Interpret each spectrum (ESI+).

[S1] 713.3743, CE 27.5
81.0706 = 18% C6H9+
91.0548 = 15% C7H7+
93.0705 = 22% C7H9+
95.0861 = 24% C7H11+
105.0703 = 29% C8H9+
107.0859 = 19% C8H11+
119.0858 = 30% C9H11+
121.1015 = 14% C9H13+
131.0856 = 24% C10H11+
133.1013 = 20% C10H13+
143.0857 = 18% C11H11+
145.1013 = 40% C11H13+
147.1169 = 12% C11H15+
157.1013 = 24% C12H13+
159.1170 = 25% C12H15+
169.1013 = 12% C13H13+
171.1169 = 17% C13H15+
173.1328 = 20% C13H17+
185.1324 = 30% C14H17+
187.1482 = 19% C14H19+
199.1482 = 18% C15H19+
203.1432 = 23% C14H19O+
219.1376 = 13% C14H19O2+
471.3107 = 100% C29H43O5+
472.3146 = 12%
483.3096 = 16%
501.3211 = 75% C30H45O6+
519.3317 = 35% C30H47O7+ (C6H10O7 lost)
-> Likely formula C36H56O14 ([M+H]+, ion C36H57O14+).

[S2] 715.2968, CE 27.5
253.1354 = 2%
409.2039 = 3% C26H25N4O+
421.2049 = 2%
437.2002 = 4%
449.1986 = 3% C28H25N4O2+
451.2143 = 2% C28H27N4O2+
461.2003 = 2%
477.1953 = 2%
489.1928 = 2%
509.2622 = 2%
521.2230 = 2%
525.2511 = 2%
537.2532 = 4% C37H33N2O2+ (CH10N2O8 lost)
553.2456 = 2%
563.2297 = 2%
565.2480 = 4%
581.2407 = 2%
591.2240 = 2%
593.2379 = 3%
597.2714 = 3%
623.2477 = 2%
651.2480 = 3%
655.2786 = 2% C36H39N4O8+ (C2H4O2 lost)
665.2596 = 2%
683.2709 = 51% C37H39N4O9+ (CH4O lost)
684.2752 = 9%
687.3022 = 2% C37H43N4O9+ (CO lost)
715.2974 = 100% C38H43N4O10+ (precursor)
-> Likely formula C38H42N4O10 ([M+H]+, ion C38H43N4O10+). Likely class: Tetrapyrroles and derivatives.
Possible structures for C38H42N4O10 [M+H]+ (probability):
  COC(=O)CCc1c(C)c2cc3nc(cc4nc(cc5[nH]c(cc1[nH]2)c(CCC(=O)OC)c5C)C(C)(CC(=O)OC)C4=O)C(C)(CC(=O)OC)C3=O 13%
  COC(=O)CCc1c(CC(=O)OC)c2cc3nc(cc4nc(cc5[nH]c(cc1[nH]2)c(CCC(=O)OC)c5CC(=O)OC)C(C)(C)C4=O)C(C)(C)C3=O 4%
  COC(=O)CCc1c(CC(=O)OC)c2cc3nc(cc4nc(cc5[nH]c(cc1[nH]2)c(CCC(=O)OC)c5CC(=O)OC)C(C)(C)C4=O)C(=O)C3(C)C 3%
  other 80%

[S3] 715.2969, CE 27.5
409.2038 = 4% C26H25N4O+
423.2188 = 2%
433.2027 = 2%
437.1958 = 4%
449.1972 = 2%
451.2152 = 3%
452.2196 = 2%
477.1862 = 4% C35H25O2+
478.2019 = 2%
509.2596 = 2%
521.2215 = 2%
525.2485 = 2%
535.2324 = 2%
537.2536 = 4% C37H33N2O2+ (CH10N2O8 lost)
563.2275 = 2%
565.2463 = 5%
593.2426 = 3%
595.2584 = 2%
597.2699 = 2%
623.2520 = 2% C35H35N4O7+ (C3H8O3 lost)
625.2669 = 2%
651.2463 = 3% C36H35N4O8+ (C2H8O2 lost)
655.2761 = 3% C36H39N4O8+ (C2H4O2 lost)
665.2560 = 3%
683.2713 = 53% C37H39N4O9+ (CH4O lost)
684.2731 = 10%
687.3027 = 3% C37H43N4O9+ (CO lost)
715.2975 = 100% C38H43N4O10+ (precursor)
-> Likely formula C38H42N4O10 ([M+H]+, ion C38H43N4O10+). Likely class: Tetrapyrroles and derivatives.
Possible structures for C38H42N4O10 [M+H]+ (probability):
  COC(=O)CCc1c(C)c2cc3nc(cc4nc(cc5[nH]c(cc1[nH]2)c(CCC(=O)OC)c5C)C(C)(CC(=O)OC)C4=O)C(C)(CC(=O)OC)C3=O 13%
  COC(=O)CCc1c(CC(=O)OC)c2cc3nc(cc4nc(cc5[nH]c(cc1[nH]2)c(CCC(=O)OC)c5CC(=O)OC)C(C)(C)C4=O)C(C)(C)C3=O 4%
  COC(=O)CCc1c(CC(=O)OC)c2cc3nc(cc4nc(cc5[nH]c(cc1[nH]2)c(CCC(=O)OC)c5CC(=O)OC)C(C)(C)C4=O)C(=O)C3(C)C 3%
  other 80%

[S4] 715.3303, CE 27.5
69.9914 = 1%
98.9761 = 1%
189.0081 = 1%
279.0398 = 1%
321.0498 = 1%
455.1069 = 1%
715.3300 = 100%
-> Unassigned.

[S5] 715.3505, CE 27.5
91.0545 = 1%
95.0861 = 1%
137.0602 = 1% C8H9O2+
185.0420 = 1%
203.0535 = 1% C6H12NaO6+
259.0795 = 2% C9H16NaO7+
347.0963 = 1% C12H20NaO10+
365.1051 = 3%
391.2465 = 2% C21H36NaO5+
421.1328 = 1% C15H26NaO12+
553.2979 = 18% C27H46NaO10+ (C6H10O5 lost)
554.3016 = 2%
715.3506 = 100% C33H56NaO15+ (precursor)
-> Likely formula C33H56O15 ([M+Na]+, ion C33H56NaO15+).

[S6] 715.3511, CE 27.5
185.0429 = 1%
203.0530 = 2% C6H12NaO6+
259.0791 = 2% C9H16NaO7+
347.0950 = 2% C12H20NaO10+
365.1052 = 4% C12H22NaO11+
391.2474 = 1% C21H36NaO5+
421.1326 = 1% C15H26NaO12+
495.2606 = 1%
553.2988 = 17% C27H46NaO10+ (C6H10O5 lost)
554.3019 = 2%
715.3513 = 100% C33H56NaO15+ (precursor)
-> Likely formula C33H56O15 ([M+Na]+, ion C33H56NaO15+).

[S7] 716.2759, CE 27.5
79.0549 = 2%
85.0291 = 5% C4H5O2+
91.0548 = 4%
105.0703 = 4%
107.0496 = 5% C7H7O+
119.0495 = 4%
123.0443 = 4% C7H7O2+
133.0650 = 4% C9H9O+
145.0648 = 6% C10H9O+
147.0441 = 13% C9H7O2+
161.0598 = 13% C10H9O2+
167.0704 = 100% C9H11O3+
168.0739 = 4%
173.0598 = 14% C11H9O2+
179.0705 = 5% C10H11O3+
185.0599 = 5% C12H9O2+
191.0703 = 8% C11H11O3+
193.0860 = 6% C11H13O3+
203.0703 = 4%
249.0912 = 3%
295.0965 = 3%
307.0967 = 3%
312.0993 = 4%
327.1226 = 22% C19H19O5+
339.1228 = 10% C20H19O5+
345.1331 = 8% C19H21O6+
357.1333 = 10% C20H21O6+
375.1437 = 3%
-> Likely formula C32H42O17 ([M+NH4]+, ion C32H46NO17+).

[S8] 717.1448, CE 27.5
68.9979 = 2%
85.0291 = 1%
95.0496 = 1%
119.0496 = 1%
121.0287 = 15% C7H5O2+
153.0183 = 15% C7H5O4+
213.0547 = 2%
239.0340 = 2%
257.0444 = 1%
267.0287 = 2%
270.0529 = 2%
271.0599 = 3%
281.0448 = 1%
285.0393 = 3%
311.0189 = 2%
323.0550 = 2%
327.0512 = 1%
335.0189 = 3%
351.0493 = 2%
377.0296 = 1%
393.0600 = 3%
403.0814 = 11% C23H15O7+
419.0399 = 7%
429.0608 = 2%
437.0494 = 1%
471.0710 = 1%
555.0920 = 100% C30H19O11+ (C6H10O5 lost)
556.0954 = 12%
-> Likely formula C36H28O16 ([M+H]+, ion C36H29O16+).

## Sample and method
Study organism: Platycodon grandiflorus
MS platform: Q Exactive
Project: Reference metabolome of Platycodon grandiflorus, several tissues, redundant spectra removed
